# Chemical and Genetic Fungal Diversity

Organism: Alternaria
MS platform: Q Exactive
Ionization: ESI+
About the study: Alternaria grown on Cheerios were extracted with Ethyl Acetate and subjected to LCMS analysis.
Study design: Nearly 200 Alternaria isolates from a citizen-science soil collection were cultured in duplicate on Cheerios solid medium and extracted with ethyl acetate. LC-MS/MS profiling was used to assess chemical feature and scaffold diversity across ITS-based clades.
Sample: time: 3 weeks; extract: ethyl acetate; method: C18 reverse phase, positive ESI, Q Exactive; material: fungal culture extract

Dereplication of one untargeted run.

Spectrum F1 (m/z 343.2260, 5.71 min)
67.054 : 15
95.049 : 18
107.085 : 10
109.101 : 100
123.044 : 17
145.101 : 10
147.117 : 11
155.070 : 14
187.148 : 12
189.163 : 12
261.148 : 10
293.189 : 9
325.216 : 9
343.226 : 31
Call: Composition C22H31O3+; not identified further. Class: Prenol lipids.
Peak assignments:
  67.054: C5H7+
  95.049: C6H7O+
  107.085: C8H11+
  109.101: C8H13+
  123.044: C7H7O2+
  145.101: C11H13+
  147.117: C11H15+
  155.070: C8H11O3+
  187.148: C14H19+
  189.163: C14H21+
  261.148: C16H21O3+ loss of C6H10
  293.189: C21H25O+ loss of CH6O2
  325.216: C22H29O2+ loss of H2O
  343.226: C22H31O3+ precursor

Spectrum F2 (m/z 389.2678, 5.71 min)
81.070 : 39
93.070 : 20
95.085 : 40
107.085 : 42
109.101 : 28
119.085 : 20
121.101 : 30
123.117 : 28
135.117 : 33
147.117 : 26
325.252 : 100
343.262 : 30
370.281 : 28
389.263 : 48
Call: Composition C24H37O4+; not identified further.
Peak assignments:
  81.070: C6H9+
  93.070: C7H9+
  95.085: C7H11+
  107.085: C8H11+
  109.101: C8H13+
  119.085: C9H11+
  121.101: C9H13+
  123.117: C9H15+
  135.117: C10H15+
  147.117: C11H15+
  325.252: C23H33O+ loss of CH2O2 + H2O
  343.262: C23H35O2+ loss of CH2O2
  389.263: C24H37O4+ precursor

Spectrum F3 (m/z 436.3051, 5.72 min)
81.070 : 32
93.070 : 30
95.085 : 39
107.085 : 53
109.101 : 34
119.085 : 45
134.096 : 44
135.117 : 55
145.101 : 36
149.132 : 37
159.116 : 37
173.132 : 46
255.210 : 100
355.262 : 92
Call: Composition C25H42NO5+; not identified further.
Peak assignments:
  81.070: C6H9+
  93.070: C7H9+
  95.085: C7H11+
  107.085: C8H11+
  109.101: C8H13+
  119.085: C9H11+
  135.117: C10H15+
  145.101: C11H13+
  149.132: C11H17+
  159.116: C12H15+
  173.132: C13H17+
  255.210: C19H27+
  355.262: C24H35O2+ loss of CH7NO3
